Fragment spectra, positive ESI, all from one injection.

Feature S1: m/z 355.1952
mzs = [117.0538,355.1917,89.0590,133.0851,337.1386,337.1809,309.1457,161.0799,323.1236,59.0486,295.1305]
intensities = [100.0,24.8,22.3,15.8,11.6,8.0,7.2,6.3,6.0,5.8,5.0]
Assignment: C15H31O9+; most likely C15H30O9 as [M+H]+. No structure assigned. RT 222 s.
Possible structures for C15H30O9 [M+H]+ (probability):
  0.38 COC(=O)COCCOCCOCCOCCOCCOCCO
  0.13 O=C(O)CCOCCOCCOCCOCCOCCOCCO
  0.49 something else
Assigned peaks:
  355.1917 = C15H31O9+ precursor
  161.0799 = C7H13O4+
  133.0851 = C6H13O3+
  117.0538 = C5H9O3+
  89.0590 = C4H9O2+
  59.0486 = C3H7O+

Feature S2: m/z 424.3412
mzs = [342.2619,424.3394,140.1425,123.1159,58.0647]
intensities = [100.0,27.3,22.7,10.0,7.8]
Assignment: Ion formula C25H46NO4+; adduct and structure open. Class: Fatty Acyls. RT 308 s.
Assigned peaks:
  424.3394 = C25H46NO4+ precursor
  342.2619 = C19H36NO4+
  140.1425 = C9H18N+
  123.1159 = C9H15+
  58.0647 = C3H8N+

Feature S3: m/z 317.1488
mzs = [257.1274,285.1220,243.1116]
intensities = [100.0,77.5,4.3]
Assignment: C17H21N2O4+; most likely C17H20N2O4 as [M+H]+. No structure assigned. RT 371 s.
Possible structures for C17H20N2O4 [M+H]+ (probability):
  0.14 C=CC1=C(C)C(=CC2=C(C)C(CCC(=O)OC)C(=O)N2)NC1=O (in silico)
  0.04 CCC1=C(C=C2NC(=O)C(C=CC(=O)OC)=C2C)NC(=O)C1C (in silico)
  0.82 something else
Assigned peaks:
  285.1220 = C16H17N2O3+
  257.1274 = C15H17N2O2+
  243.1116 = C14H15N2O2+

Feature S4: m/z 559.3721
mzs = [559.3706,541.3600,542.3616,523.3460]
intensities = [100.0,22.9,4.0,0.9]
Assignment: Tentative composition C32H51N2O6+. RT 409 s.
Possible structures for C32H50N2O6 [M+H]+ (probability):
  0.12 CC1CC(C)CC(C)C(O)C(C#N)=CC=CCC(C2CCCC2C(=O)N2CCOCC2)OC(=O)CC(O)C(C)C1
  0.04 CC1(C)CC(C(CC(=O)O)NC(=O)CON=C2C=C3CCC4C(CCC5(C)C4CCC5(C)O)C3(C)CC2)CCO1
  0.84 something else
Assigned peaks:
  559.3706 = C32H51N2O6+ precursor
  541.3600 = C32H49N2O5+

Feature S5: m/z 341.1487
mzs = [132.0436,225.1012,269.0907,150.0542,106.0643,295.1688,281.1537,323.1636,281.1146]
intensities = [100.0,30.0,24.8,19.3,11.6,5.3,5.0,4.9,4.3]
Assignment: Ion formula C19H21N2O4+; adduct and structure open. RT 418 s.
Assigned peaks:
  281.1146 = C18H17O3+
  269.0907 = C15H13N2O3+
  225.1012 = C14H13N2O+
  150.0542 = C8H8NO2+
  132.0436 = C8H6NO+
  106.0643 = C7H8N+

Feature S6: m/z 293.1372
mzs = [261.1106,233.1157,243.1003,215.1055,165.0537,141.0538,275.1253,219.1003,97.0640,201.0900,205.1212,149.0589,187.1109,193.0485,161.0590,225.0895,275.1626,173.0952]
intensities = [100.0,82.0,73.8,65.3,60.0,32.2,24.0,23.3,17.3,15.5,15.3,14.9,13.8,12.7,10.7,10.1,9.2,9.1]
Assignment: Ion formula C16H21O5+; adduct and structure open. RT 431 s.
Assigned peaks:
  275.1253 = C16H19O4+
  261.1106 = C15H17O4+
  243.1003 = C15H15O3+
  233.1157 = C14H17O3+
  225.0895 = C15H13O2+
  219.1003 = C13H15O3+
  215.1055 = C14H15O2+
  205.1212 = C13H17O2+
  201.0900 = C13H13O2+
  193.0485 = C10H9O4+
  187.1109 = C13H15O+
  173.0952 = C12H13O+
  165.0537 = C9H9O3+
  161.0590 = C10H9O2+
  149.0589 = C9H9O2+
  141.0538 = C7H9O3+
  97.0640 = C6H9O+

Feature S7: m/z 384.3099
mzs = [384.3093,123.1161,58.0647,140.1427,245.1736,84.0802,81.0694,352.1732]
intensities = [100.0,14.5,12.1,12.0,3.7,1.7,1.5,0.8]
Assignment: Ion formula C22H42NO4+; adduct and structure open. Class: Fatty Acyls. RT 453 s.
Assigned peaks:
  384.3093 = C22H42NO4+ precursor
  245.1736 = C13H25O4+
  140.1427 = C9H18N+
  123.1161 = C9H15+
  84.0802 = C5H10N+
  81.0694 = C6H9+
  58.0647 = C3H8N+

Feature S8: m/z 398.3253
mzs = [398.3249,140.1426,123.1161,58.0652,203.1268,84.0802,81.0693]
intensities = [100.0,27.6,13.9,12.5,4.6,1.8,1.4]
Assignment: Ion formula C23H44NO4+; adduct and structure open. Class: Fatty Acyls. RT 477 s.
Assigned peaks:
  398.3249 = C23H44NO4+ precursor
  203.1268 = C10H19O4+
  140.1426 = C9H18N+
  123.1161 = C9H15+
  84.0802 = C5H10N+
  81.0693 = C6H9+
  58.0652 = C3H8N+

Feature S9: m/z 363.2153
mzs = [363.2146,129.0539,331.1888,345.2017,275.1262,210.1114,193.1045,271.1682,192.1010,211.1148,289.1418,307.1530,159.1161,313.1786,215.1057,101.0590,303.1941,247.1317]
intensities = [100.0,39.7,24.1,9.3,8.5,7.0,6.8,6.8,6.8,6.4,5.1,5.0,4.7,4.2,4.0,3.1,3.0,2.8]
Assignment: C21H31O5+; most likely C21H30O5 as [M+H]+. No structure assigned. RT 485 s.
Assigned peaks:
  363.2146 = C21H31O5+ precursor
  331.1888 = C20H27O4+
  313.1786 = C20H25O3+
  307.1530 = C17H23O5+
  303.1941 = C19H27O3+
  289.1418 = C17H21O4+
  275.1262 = C16H19O4+
  271.1682 = C18H23O2+
  247.1317 = C15H19O3+
  215.1057 = C14H15O2+
  159.1161 = C12H15+
  129.0539 = C6H9O3+
  101.0590 = C5H9O2+

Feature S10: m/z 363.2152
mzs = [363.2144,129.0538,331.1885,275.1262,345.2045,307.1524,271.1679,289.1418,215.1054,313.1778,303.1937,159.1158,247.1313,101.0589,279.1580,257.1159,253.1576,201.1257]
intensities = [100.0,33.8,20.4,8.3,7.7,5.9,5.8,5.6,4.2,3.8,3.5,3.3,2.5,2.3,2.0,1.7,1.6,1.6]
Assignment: C21H31O5+; most likely C21H30O5 as [M+H]+. No structure assigned. RT 507 s.
Assigned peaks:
  363.2144 = C21H31O5+ precursor
  345.2045 = C21H29O4+
  331.1885 = C20H27O4+
  313.1778 = C20H25O3+
  307.1524 = C17H23O5+
  303.1937 = C19H27O3+
  289.1418 = C17H21O4+
  279.1580 = C16H23O4+
  275.1262 = C16H19O4+
  271.1679 = C18H23O2+
  253.1576 = C18H21O+
  247.1313 = C15H19O3+
  215.1054 = C14H15O2+
  201.1257 = C14H17O+
  159.1158 = C12H15+
  129.0538 = C6H9O3+
  101.0589 = C5H9O2+

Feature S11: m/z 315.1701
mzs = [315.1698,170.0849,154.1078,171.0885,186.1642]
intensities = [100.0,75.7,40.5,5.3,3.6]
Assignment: Unassigned. RT 558 s.

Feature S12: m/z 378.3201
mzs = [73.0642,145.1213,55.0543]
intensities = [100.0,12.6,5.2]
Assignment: Ion formula C20H44NO5+; adduct and structure open. RT 563 s.
Possible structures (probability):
  0.49 1,6,11,16,21-pentaoxacyclopentacosane, C1CCOCCCCOCCCCOCCCCOCCCCOC1 as [M+NH4]+
  0.06 4-[4-[4-[4-(4-aminobutoxy)butoxy]butoxy]butoxy]butan-1-ol, NCCCCOCCCCOCCCCOCCCCOCCCCO as [M+H]+
  0.45 something else
Assigned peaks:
  145.1213 = C8H17O2+
  73.0642 = C4H9O+
  55.0543 = C4H7+

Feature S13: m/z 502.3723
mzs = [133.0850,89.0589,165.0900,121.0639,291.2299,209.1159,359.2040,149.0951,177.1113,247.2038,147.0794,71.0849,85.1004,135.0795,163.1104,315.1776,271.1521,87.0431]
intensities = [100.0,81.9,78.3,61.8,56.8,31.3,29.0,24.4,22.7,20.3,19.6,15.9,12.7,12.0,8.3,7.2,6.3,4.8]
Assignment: Ion formula C27H52NO7+; adduct and structure open. Class: Benzene and substituted derivatives. RT 599 s.
Assigned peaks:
  359.2040 = C18H31O7+
  315.1776 = C16H27O6+
  271.1521 = C14H23O5+
  247.2038 = C17H27O+
  209.1159 = C12H17O3+
  165.0900 = C10H13O2+
  163.1104 = C11H15O+
  149.0951 = C10H13O+
  147.0794 = C10H11O+
  135.0795 = C9H11O+
  121.0639 = C8H9O+
  87.0431 = C4H7O2+
  85.1004 = C6H13+
  71.0849 = C5H11+

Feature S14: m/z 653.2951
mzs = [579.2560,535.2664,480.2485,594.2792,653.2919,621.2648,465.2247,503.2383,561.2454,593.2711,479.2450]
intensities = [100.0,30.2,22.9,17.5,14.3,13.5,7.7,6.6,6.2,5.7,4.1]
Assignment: C37H41N4O7+; most likely C37H40N4O7 as [M+H]+. No structure assigned. Class: Tetrapyrroles and derivatives. RT 672 s.
Possible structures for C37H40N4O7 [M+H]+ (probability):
  0.30 C=Cc1c(C)c2cc3nc(c4c5nc(cc6[nH]c(cc1[nH]2)c(C)c6CC)C(C)=C5C(=O)OC4(OC)C(=O)OC)C(CCC(=O)OC)C3C
  0.24 C=Cc1c2[nH]c(c1C)C=C1N=C(C(=C(O)C(=O)OC)C3=NC(=CC4=NC(=C2)C(C)=C4CC)C(C)=C3C(=O)OC)C(CCC(=O)OC)C1C
  0.03 CCC1=C(C=O)c2cc3[nH]c(cc4nc(c5c6[nH]c(cc1n2)c(C)c6C(=O)C5(OC)C(=O)OC)C(CCC(=O)OC)C4C)c(C)c3CC (in silico)
  0.43 something else
Assigned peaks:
  653.2919 = C37H41N4O7+ precursor
  594.2792 = C35H38N4O5+•
  593.2711 = C35H37N4O5+
  579.2560 = C34H35N4O5+
  561.2454 = C34H33N4O4+
  479.2450 = C35H31N2+

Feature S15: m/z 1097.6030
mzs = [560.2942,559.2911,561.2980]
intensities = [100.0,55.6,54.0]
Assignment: No annotation. RT 702 s.

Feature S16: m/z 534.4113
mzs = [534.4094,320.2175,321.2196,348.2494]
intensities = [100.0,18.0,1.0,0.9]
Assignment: C30H57NNaO5+; most likely C30H57NO5 as [M+Na]+. No structure assigned. Class: Carboxylic acids and derivatives. RT 723 s.
Possible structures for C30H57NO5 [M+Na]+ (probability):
  0.21 2-(8-tridecanoyloxypentadecanoylamino)acetic acid, CCCCCCCCCCCCC(=O)OC(CCCCCCC)CCCCCCC(=O)NCC(=O)O
  0.04 CC(C)CCCCCCCCCC(=O)OC(CCCCCCCCCC(C)C)CC(=O)NCC(=O)O (in silico)
  0.03 5-dodecoxy-5-oxo-2-(tridecanoylamino)pentanoic acid, CCCCCCCCCCCCOC(=O)CCC(NC(=O)CCCCCCCCCCCC)C(=O)O
  0.72 something else
Assigned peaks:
  534.4094 = C30H57NNaO5+ precursor
  348.2494 = C19H35NNaO3+
  320.2175 = C17H31NNaO3+

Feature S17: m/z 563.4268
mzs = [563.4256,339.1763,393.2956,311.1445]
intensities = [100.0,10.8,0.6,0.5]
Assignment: Ion formula C32H60NaO6+; adduct and structure open. RT 752 s.
Assigned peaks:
  563.4256 = C32H60NaO6+ precursor
  393.2956 = C22H42NaO4+
  339.1763 = C16H28NaO6+
  311.1445 = C14H24NaO6+

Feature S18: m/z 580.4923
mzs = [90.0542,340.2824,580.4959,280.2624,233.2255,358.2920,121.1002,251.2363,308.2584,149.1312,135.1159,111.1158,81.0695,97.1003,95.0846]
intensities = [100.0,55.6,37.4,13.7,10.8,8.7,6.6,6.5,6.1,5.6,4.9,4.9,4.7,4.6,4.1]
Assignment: C35H66NO5+; most likely C35H65NO5 as [M+H]+. No structure assigned. Class: Carboxylic acids and derivatives. RT 812 s.
Possible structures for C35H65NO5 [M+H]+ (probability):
  0.46 COC(=O)CNC(=O)CC(CCCCCCCCCCCC(C)C)OC(=O)CCC=CCCCCCCCC(C)C
  0.54 something else
Assigned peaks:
  580.4959 = C35H66NO5+ precursor
  358.2920 = C20H40NO4+
  340.2824 = C20H38NO3+
  280.2624 = C18H34NO+
  251.2363 = C17H31O+
  233.2255 = C17H29+
  149.1312 = C11H17+
  135.1159 = C10H15+
  121.1002 = C9H13+
  111.1158 = C8H15+
  97.1003 = C7H13+
  95.0846 = C7H11+
  90.0542 = C3H8NO2+
  81.0695 = C6H9+

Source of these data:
Source given for the study: environmental samples
Instrument: LTQ Orbitrap Elite
Sample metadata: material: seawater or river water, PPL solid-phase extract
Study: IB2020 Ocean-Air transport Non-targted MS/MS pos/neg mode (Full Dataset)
